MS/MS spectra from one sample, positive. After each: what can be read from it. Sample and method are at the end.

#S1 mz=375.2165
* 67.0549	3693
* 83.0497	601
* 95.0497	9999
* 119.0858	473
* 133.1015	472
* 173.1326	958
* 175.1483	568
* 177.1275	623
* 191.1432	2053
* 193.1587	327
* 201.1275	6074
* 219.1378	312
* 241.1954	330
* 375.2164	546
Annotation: Fragment formulas: 201.1275 C14H17O+, 191.1432 C13H19O+, 177.1275 C12H17O+, 173.1326 C13H17+, 95.0497 C6H7O+, 67.0549 C5H7+. C22H34O7, seen as [M+H-2H2O]+. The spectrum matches Forskolin, C12(C)OC(C)(C=C)CC(=O)C1(O)C1(C)C(O)CCC(C)(C)C1C(O)C2OC(C)=O (MSI level 2). It comes off at 10.7 min.

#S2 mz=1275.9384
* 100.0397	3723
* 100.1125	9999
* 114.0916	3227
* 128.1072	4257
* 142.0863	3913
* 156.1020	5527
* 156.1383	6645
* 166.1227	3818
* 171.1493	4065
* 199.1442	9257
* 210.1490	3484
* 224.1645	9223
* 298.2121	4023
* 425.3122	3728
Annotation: Fragments: 224.1645 C13H22NO2+, 199.1442 C10H19N2O2+, 156.1383 C9H18NO+, 156.1020 C8H14NO2+, 128.1072 C7H14NO+, 100.1125 C6H14N+. Ion formula C66H123N12O12+; adduct and structure open. Estimated probability 0.91. It comes off at 11.4 min.

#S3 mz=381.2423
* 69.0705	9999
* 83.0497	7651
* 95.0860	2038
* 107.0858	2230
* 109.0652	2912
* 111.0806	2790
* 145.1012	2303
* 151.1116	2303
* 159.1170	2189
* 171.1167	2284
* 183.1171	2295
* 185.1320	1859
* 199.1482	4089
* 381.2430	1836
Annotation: Assigned ions: 83.0497 C5H7O+, 69.0705 C5H9+. Ion formula C25H33O3+; adduct and structure open. Estimated probability 1.00. It comes off at 10.9 min.

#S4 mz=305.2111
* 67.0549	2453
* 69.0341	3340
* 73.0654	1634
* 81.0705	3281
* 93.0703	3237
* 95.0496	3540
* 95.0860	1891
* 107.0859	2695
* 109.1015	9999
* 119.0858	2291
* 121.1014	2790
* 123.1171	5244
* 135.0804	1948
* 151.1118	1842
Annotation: Main product ions: 123.1171 C9H15+, 109.1015 C8H13+. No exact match. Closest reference: 5-(1,2,4a,5-tetramethyl-7-oxo-3,4,8,8a-tetrahydro-2H-naphthalen-1-yl)-3-methylpentanoic acid, CC1=CC(=O)CC2C1(C)CCC(C)C2(C)CCC(C)CC(=O)O ([M+H]+ 321.2424), shifted by -16.0313 (-CH4). 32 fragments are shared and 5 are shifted. Likely C19H28O3, observed as [M+H]+. Treat the relationship as a lead only. It comes off at 11.3 min.

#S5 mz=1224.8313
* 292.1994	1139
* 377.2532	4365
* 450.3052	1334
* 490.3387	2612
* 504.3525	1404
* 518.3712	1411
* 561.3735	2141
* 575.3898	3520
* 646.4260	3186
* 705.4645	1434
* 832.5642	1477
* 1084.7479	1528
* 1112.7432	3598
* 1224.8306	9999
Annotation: Ion formula C62H111N11NaO12+; adduct and structure open. Estimated probability 1.00. It comes off at 11.5 min.

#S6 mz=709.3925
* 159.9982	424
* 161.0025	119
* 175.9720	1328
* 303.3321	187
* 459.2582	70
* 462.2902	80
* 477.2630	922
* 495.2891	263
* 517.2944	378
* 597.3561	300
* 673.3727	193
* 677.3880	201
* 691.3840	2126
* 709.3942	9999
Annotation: Not annotated. It comes off at 11.1 min.

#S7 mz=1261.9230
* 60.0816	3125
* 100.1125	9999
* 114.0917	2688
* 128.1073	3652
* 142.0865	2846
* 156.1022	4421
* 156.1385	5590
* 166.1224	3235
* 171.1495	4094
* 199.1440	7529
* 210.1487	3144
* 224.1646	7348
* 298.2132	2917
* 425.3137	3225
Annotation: Fragments: 224.1646 C13H22NO2+, 199.1440 C10H19N2O2+, 100.1125 C6H14N+. Ion formula C65H121N12O12+; adduct and structure open. Estimated probability 0.98. It comes off at 11.4 min.

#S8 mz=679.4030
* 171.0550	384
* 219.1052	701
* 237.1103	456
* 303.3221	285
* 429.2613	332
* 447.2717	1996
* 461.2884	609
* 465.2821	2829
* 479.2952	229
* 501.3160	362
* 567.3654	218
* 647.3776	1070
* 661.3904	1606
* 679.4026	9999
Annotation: Fragments: 465.2821 C24H42NaO7+, 447.2717 C24H40NaO6+. Likely formula C35H60O11 ([M+Na]+, ion C35H60NaO11+). Estimated probability 0.96. It comes off at 11.2 min.
Ranked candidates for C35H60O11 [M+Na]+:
- 0.60 Monensin B, COC(C(C)C(=O)O)C(C)C1OC2(CCC(C)(C3CCC(C)(C4OC(C5OC(O)(CO)C(C)CC5C)CC4C)O3)O2)CC(O)C1C
- 0.40 something else

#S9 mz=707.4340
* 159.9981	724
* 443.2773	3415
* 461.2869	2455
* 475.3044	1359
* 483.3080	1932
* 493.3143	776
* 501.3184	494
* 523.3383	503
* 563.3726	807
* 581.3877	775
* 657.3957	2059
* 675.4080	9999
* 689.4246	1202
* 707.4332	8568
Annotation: Fragment formulas: 689.4246 C37H62NaO10+, 675.4080 C36H60NaO10+, 483.3080 C28H44NaO5+, 475.3044 C26H44NaO6+, 461.2869 C25H42NaO6+, 443.2773 C25H40NaO5+. Likely formula C37H64O11 ([M+Na]+, ion C37H64NaO11+). Estimated probability 0.98. It comes off at 11.2 min.
Ranked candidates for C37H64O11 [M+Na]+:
- 0.30 CCC1(C2OC(C3OC(CO)(OC)C(C)CC3C)CC2C)CCC(C2(C)CCC3(CC(O)C(C)C(C(C)C(OC)C(C)C(=O)O)O3)O2)O1
- 0.10 CCC1(C2OC(C3OC(O)(CO)C(C)CC3C)CC2C)CCC(C2(C)CCC3(CC(O)C(C)C(C(C)C(OC)C(C)C(=O)OC)O3)O2)O1
- 0.05 CCC1(C2CCC(CC)(C3OC(C4OC(O)(CO)C(C)CC4C)CC3C)O2)CCC2(CC(O)C(C)C(C(C)C(OC)C(C)C(=O)O)O2)O1
- 0.05 CCC1(C2OC(C3OC(O)(CO)C(C)CC3C)CC2C)CCC(C2(C)CCC3(CC(OC)C(C)C(C(C)C(OC)C(C)C(=O)O)O3)O2)O1
- 0.50 something else

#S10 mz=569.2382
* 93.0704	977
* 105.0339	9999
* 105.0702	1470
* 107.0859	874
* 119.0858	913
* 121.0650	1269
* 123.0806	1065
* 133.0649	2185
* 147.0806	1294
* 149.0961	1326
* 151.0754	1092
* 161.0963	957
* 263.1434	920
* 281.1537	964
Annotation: Fragment formulas: 133.0649 C9H9O+, 105.0702 C8H9+, 105.0339 C7H5O+. Level 3: related to the [M+H]+ ion of Baccatin III, CC(=O)OC1=C2C(C)C(O)CC(O)(C(OC(=O)c3ccccc3)C3C4(OC(C)=O)COC4CC(O)C3(C)C1=O)C2(C)C, with -H2O (-18.0106 Da). 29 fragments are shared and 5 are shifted. Ion formula C31H37O10+. Probably water lost: an anhydro form, or an in-source dehydration ion of the same compound; the site is not known. The formula is firmer than the structure. It comes off at 10.6 min.

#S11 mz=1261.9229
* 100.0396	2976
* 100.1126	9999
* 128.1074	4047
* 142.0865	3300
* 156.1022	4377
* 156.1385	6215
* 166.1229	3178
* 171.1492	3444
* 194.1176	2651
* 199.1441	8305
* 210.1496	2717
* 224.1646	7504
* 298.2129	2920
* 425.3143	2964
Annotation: Peaks explained: 224.1646 C13H22NO2+, 199.1441 C10H19N2O2+, 156.1385 C9H18NO+, 100.1126 C6H14N+. Ion formula C65H121N12O12+; adduct and structure open. Estimated probability 0.98. It comes off at 11.5 min.

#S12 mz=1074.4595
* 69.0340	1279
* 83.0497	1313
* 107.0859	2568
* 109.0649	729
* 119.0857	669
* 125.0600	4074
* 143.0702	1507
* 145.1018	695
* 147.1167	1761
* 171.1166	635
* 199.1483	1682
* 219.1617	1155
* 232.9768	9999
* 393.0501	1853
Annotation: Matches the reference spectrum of Fidaxomicin. Formula C52H74Cl2O18, ion [M+NH4]+, structure CCc1c(Cl)c(O)c(Cl)c(O)c1C(=O)OC1C(C)OC(OCC2=CC=CCC(O)C(C)=CC(CC)C(OC3OC(C)(C)C(OC(=O)C(C)C)C(O)C3O)C(C)=CC(C)=CCC(C(C)O)OC2=O)C(OC)C1O. Isomers are not excluded. It comes off at 10.9 min.

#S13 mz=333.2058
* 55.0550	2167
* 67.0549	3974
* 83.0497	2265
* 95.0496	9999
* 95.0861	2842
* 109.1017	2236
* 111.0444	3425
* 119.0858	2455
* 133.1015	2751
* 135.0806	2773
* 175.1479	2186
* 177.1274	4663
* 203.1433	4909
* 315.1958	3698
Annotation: Fragments: 203.1433 C14H19O+, 177.1274 C12H17O+, 95.0496 C6H7O+, 67.0549 C5H7+. Ion formula C20H29O4+; adduct and structure open. Estimated probability 0.99. It comes off at 10.7 min.
Ranked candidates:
- 0.30 C=CC1(C)CC(=O)C2(O)C(C)(O1)C(O)C=C1C(C)(C)CCC(O)C12C as [M+H-H2O]+
- 0.07 Desacetylcolforsin, C=CC1(C)CC(=O)C2(O)C(C)(O1)C(O)C(O)C1C(C)(C)CCC(O)C12C as [M+H-2H2O]+
- 0.63 something else

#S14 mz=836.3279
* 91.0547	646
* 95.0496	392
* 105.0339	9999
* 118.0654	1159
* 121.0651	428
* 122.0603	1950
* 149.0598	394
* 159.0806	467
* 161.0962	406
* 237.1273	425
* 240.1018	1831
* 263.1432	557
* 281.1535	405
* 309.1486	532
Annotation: Assigned ions: 240.1018 C15H14NO2+, 122.0603 C7H8NO+, 105.0339 C7H5O+. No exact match. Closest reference: Taxol, CC(=O)OC1=C2C(C)C(OC(=O)C(O)C(NC(=O)c3ccccc3)c3ccccc3)CC(O)(C(OC(=O)c3ccccc3)C3C4(OC(C)=O)COC4CC(O)C3(C)C1=O)C2(C)C ([M+H]+ 854.3382), shifted by -18.0106 (-H2O). 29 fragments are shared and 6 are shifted. Ion formula C47H50NO13+. Reads as water lost: an anhydro form, or an in-source dehydration ion of the same compound. Treat the relationship as a lead only. It comes off at 10.6 min.

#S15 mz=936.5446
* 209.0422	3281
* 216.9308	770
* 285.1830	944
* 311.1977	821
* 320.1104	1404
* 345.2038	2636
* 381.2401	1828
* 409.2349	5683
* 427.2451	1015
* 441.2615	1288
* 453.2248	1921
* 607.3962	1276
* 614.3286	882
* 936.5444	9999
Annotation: Ion formula C51H79NNaO13+; adduct and structure open. Estimated probability 1.00. It comes off at 11.4 min.

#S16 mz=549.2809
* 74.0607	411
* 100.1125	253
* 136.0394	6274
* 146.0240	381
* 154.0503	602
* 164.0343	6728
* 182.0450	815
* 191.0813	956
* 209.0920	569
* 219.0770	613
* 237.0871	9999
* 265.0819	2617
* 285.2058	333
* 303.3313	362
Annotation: Fragments: 237.0871 C11H13N2O4+, 164.0343 C8H6NO3+, 136.0394 C7H6NO2+. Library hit: Antimycin A; C28H40N2O9; [M+H]+; CCCCCCC1C(=O)OC(C)C(NC(=O)c2cccc(NC=O)c2O)C(=O)OC(C)C1OC(=O)CC(C)C. No standard was run, so an isomer is possible. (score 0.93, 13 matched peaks). It comes off at 11.4 min.

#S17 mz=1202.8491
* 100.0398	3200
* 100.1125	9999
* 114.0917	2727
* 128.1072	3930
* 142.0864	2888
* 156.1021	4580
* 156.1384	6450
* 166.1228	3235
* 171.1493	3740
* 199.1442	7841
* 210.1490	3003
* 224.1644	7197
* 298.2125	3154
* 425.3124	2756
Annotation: Likely formula C62H111N11O12 ([M+H]+, ion C62H112N11O12+). Likely class: Peptidomimetics. Estimated probability 1.00. It comes off at 11.5 min.

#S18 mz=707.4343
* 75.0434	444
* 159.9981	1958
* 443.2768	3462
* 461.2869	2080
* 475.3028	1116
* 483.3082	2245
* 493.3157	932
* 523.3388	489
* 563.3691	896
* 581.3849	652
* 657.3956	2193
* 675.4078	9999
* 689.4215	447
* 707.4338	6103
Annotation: Peaks explained: 675.4078 C36H60NaO10+, 443.2768 C25H40NaO5+. Likely formula C37H64O11 ([M+Na]+, ion C37H64NaO11+). Estimated probability 0.99. It comes off at 11.1 min.
Ranked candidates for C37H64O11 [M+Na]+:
- 0.30 CCC1(C2OC(C3OC(CO)(OC)C(C)CC3C)CC2C)CCC(C2(C)CCC3(CC(O)C(C)C(C(C)C(OC)C(C)C(=O)O)O3)O2)O1
- 0.10 CCC1(C2OC(C3OC(O)(CO)C(C)CC3C)CC2C)CCC(C2(C)CCC3(CC(O)C(C)C(C(C)C(OC)C(C)C(=O)OC)O3)O2)O1
- 0.05 CCC1(C2CCC(CC)(C3OC(C4OC(O)(CO)C(C)CC4C)CC3C)O2)CCC2(CC(O)C(C)C(C(C)C(OC)C(C)C(=O)O)O2)O1
- 0.05 CCC1(C2OC(C3OC(O)(CO)C(C)CC3C)CC2C)CCC(C2(C)CCC3(CC(OC)C(C)C(C(C)C(OC)C(C)C(=O)O)O3)O2)O1
- 0.50 something else

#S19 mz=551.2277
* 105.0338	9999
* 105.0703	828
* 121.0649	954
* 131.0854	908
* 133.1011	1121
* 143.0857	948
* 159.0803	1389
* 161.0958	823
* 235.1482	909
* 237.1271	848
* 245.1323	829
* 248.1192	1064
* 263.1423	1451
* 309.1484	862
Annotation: Assigned ions: 159.0803 C11H11O+, 133.1011 C10H13+, 121.0649 C8H9O+, 105.0338 C7H5O+. Ion formula C31H35O9+; adduct and structure open. Estimated probability 0.99. It comes off at 10.7 min.
Ranked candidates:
- 0.30 Baccatin III, CC(=O)OC1C(=O)C2(C)C(O)CC3OCC3(OC(C)=O)C2C(OC(=O)c2ccccc2)C2(O)CC(O)C(C)=C1C2(C)C as [M+H-2H2O]+
- 0.07 CC(=O)OC1C(=O)C2(C)C=CC3OCC3(OC(C)=O)C2C(OC(=O)c2ccccc2)C2(O)CC(O)C(C)=C1C2(C)C as [M+H-H2O]+
- 0.63 something else

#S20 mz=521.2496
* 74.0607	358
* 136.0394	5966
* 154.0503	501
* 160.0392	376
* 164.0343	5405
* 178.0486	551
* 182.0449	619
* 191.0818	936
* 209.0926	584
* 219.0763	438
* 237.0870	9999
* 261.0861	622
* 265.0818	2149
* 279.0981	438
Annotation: Main product ions: 237.0870 C11H13N2O4+, 164.0343 C8H6NO3+, 136.0394 C7H6NO2+. Level 2: Antimycin A3 | C26H36N2O9 | [M+H]+ | C1(C)OC(=O)C(NC(=O)c2cccc(NC=O)c2O)C(C)OC(=O)C(CCCC)C1OC(=O)CC(C)C. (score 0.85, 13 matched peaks). It comes off at 11.1 min.

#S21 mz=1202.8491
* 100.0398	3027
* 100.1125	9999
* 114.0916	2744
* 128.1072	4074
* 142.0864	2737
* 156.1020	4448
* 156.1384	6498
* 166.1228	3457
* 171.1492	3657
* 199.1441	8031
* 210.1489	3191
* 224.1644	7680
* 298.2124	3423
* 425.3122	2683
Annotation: Fragment formulas: 224.1644 C13H22NO2+, 199.1441 C10H19N2O2+, 100.1125 C6H14N+. Likely formula C62H111N11O12 ([M+H]+, ion C62H112N11O12+). Likely class: Peptidomimetics. Estimated probability 1.00. It comes off at 11.6 min.

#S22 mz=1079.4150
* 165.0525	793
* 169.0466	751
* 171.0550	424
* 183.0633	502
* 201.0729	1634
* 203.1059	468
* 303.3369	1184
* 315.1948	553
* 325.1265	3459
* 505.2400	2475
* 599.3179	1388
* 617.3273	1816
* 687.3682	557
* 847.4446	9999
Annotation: Assigned ions: 325.1265 C14H22NaO7+, 201.0729 C7H14NaO5+, 165.0525 C7H10NaO3+. Tentative: Fidaxomicin (C52H74Cl2O18, [M+Na]+), CCc1c(Cl)c(O)c(Cl)c(O)c1C(=O)OC1C(C)OC(OCC2=CC=CCC(O)C(C)=CC(CC)C(OC3OC(C)(C)C(OC(=O)C(C)C)C(O)C3O)C(C)=CC(C)=CCC(C(C)O)OC2=O)C(OC)C1O, or a close isomer. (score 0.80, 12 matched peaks). It comes off at 11.0 min.

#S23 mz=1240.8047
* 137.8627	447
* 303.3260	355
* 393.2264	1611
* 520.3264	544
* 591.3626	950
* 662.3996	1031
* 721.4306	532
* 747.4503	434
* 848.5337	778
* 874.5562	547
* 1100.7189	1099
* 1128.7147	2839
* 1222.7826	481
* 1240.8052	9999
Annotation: Assigned ions: 1128.7147 C55H99KN11O11+, 1100.7189 C54H99KN11O10+. Likely formula C62H111N11O12 ([M+K]+, ion C62H111KN11O12+). Estimated probability 0.98. It comes off at 11.5 min.

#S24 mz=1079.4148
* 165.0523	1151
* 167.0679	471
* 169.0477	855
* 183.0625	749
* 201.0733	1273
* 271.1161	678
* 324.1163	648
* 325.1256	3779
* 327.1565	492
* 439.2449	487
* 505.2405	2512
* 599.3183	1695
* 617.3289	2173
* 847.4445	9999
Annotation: Fragment formulas: 325.1256 C14H22NaO7+, 271.1161 C11H20NaO6+, 201.0733 C7H14NaO5+, 183.0625 C7H12NaO4+, 169.0477 C6H10NaO4+, 165.0523 C7H10NaO3+. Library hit: Fidaxomicin; C52H74Cl2O18; [M+Na]+; CCc1c(Cl)c(O)c(Cl)c(O)c1C(=O)OC1C(C)OC(OCC2=CC=CCC(O)C(C)=CC(CC)C(OC3OC(C)(C)C(OC(=O)C(C)C)C(O)C3O)C(C)=CC(C)=CCC(C(C)O)OC2=O)C(OC)C1O. Stereochemistry is not determined. It comes off at 10.9 min.

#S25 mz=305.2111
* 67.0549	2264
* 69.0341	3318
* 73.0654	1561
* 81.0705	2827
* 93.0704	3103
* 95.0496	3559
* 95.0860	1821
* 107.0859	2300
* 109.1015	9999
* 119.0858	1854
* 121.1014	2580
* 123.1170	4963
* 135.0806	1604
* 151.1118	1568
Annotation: Main product ions: 123.1170 C9H15+, 109.1015 C8H13+, 95.0496 C6H7O+. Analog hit: FA 18:3;O2 | [M+H-H2O]+ | delta +12.0000 | +C. 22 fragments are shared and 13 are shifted. Ion formula C19H29O3+. The link is tentative. It comes off at 11.4 min.

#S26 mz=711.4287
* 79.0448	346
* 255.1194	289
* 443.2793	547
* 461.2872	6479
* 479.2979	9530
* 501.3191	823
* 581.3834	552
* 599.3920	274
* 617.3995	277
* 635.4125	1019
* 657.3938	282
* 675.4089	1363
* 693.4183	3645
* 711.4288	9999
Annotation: Peaks explained: 693.4183 C36H62NaO11+, 479.2979 C25H44NaO7+, 461.2872 C25H42NaO6+. Likely formula C36H64O12 ([M+Na]+, ion C36H64NaO12+). Estimated probability 0.96. It comes off at 10.8 min.
Ranked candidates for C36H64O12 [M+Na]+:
- 0.09 COC(C(C)C(=O)O)C(C)C1OC2(CCC(C)(C3CCC(C(C)O)(C4OC(C(O)C(C)CC(C)C(O)CO)CC4C)O3)O2)CC(O)C1C
- 0.07 CCC1(C2OC(C(O)C(C)CC(C)C(O)CO)CC2CO)CCC(C2(C)CCC3(CC(O)C(C)C(C(C)C(OC)C(C)C(=O)O)O3)O2)O1
- 0.84 something else

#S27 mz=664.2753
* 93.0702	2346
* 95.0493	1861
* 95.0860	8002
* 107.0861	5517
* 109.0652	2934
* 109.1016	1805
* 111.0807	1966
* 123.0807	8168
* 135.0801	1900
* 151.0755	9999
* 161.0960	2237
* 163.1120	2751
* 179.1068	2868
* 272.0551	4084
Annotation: Fragments: 272.0551 C14H10NO5+, 151.0755 C9H11O2+, 123.0807 C8H11O+, 109.0652 C7H9O+, 107.0861 C8H11+, 95.0860 C7H11+. Ion formula C36H42NO11+; adduct and structure open. Estimated probability 0.93. It comes off at 11.3 min.

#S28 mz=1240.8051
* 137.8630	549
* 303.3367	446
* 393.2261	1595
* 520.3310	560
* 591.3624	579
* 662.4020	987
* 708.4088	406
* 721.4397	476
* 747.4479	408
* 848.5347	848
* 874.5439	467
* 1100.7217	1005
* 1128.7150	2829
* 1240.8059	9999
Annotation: Likely formula C62H111N11O12 ([M+K]+, ion C62H111KN11O12+). Likely class: Peptidomimetics. Estimated probability 0.99. It comes off at 11.4 min.

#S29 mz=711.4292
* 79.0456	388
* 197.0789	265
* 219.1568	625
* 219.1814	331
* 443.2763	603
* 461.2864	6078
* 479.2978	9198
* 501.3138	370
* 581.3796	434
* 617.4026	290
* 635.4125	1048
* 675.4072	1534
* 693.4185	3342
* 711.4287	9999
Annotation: Fragments: 693.4185 C36H62NaO11+, 635.4125 C34H60NaO9+, 479.2978 C25H44NaO7+, 443.2763 C25H40NaO5+. Likely formula C36H64O12 ([M+Na]+, ion C36H64NaO12+). Estimated probability 0.97. It comes off at 10.7 min.
Ranked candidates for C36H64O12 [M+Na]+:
- 0.09 COC(C(C)C(=O)O)C(C)C1OC2(CCC(C)(C3CCC(C(C)O)(C4OC(C(O)C(C)CC(C)C(O)CO)CC4C)O3)O2)CC(O)C1C
- 0.07 CCC1(C2OC(C(O)C(C)CC(C)C(O)CO)CC2CO)CCC(C2(C)CCC3(CC(O)C(C)C(C(C)C(OC)C(C)C(=O)O)O3)O2)O1
- 0.84 something else

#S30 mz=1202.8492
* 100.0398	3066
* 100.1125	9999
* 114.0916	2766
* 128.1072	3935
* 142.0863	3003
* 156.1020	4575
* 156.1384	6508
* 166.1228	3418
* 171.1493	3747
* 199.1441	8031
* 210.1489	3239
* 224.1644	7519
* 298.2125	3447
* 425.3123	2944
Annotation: Fragments: 224.1644 C13H22NO2+, 199.1441 C10H19N2O2+, 156.1384 C9H18NO+, 156.1020 C8H14NO2+, 128.1072 C7H14NO+, 100.1125 C6H14N+. Likely formula C62H111N11O12 ([M+H]+, ion C62H112N11O12+). Estimated probability 1.00. It comes off at 11.4 min.

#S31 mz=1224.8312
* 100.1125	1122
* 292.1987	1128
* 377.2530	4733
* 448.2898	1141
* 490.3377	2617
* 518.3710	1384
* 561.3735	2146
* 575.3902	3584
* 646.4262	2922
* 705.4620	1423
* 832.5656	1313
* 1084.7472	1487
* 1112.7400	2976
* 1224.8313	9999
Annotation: Main product ions: 1112.7400 C55H99N11NaO11+, 1084.7472 C54H99N11NaO10+, 100.1125 C6H14N+. Ion formula C62H111N11NaO12+; adduct and structure open. Estimated probability 1.00. It comes off at 11.5 min.

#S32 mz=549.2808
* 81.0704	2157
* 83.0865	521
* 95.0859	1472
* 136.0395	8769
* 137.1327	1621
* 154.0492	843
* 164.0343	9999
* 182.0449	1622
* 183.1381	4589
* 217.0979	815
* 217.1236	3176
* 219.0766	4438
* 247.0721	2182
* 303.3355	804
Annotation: Assigned ions: 183.1381 C11H19O2+, 164.0343 C8H6NO3+, 136.0395 C7H6NO2+. [M+H]+, C28H40N2O9, CCCCCCC1C(=O)OC(C)C(NC(=O)c2cccc(NC=O)c2O)C(=O)OC(C)C1OC(=O)CC(C)C, Antimycin A [level 2]. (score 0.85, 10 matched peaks). It comes off at 11.1 min.

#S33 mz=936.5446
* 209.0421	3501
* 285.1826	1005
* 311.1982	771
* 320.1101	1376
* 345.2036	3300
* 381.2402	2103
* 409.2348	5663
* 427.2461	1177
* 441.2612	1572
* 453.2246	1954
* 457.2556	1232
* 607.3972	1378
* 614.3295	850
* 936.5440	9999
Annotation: Ion formula C51H79NNaO13+; adduct and structure open. Estimated probability 1.00. It comes off at 11.3 min.

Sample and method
MS platform: Q Exactive HF
Preparation in this study: Mixture of known natural product standards analysed on a Q Exactive HF with DDA MS/MS or all-ion fragmentation.
Run type: standard
Material: mixture of known natural products
Method: data dependent acquisition MS/MS (DDA), Q Exactive HF
Project: DDA MS/MS and AIF of a mixture of known Natural Products.
Tags: DDA, AIF, Natural Products
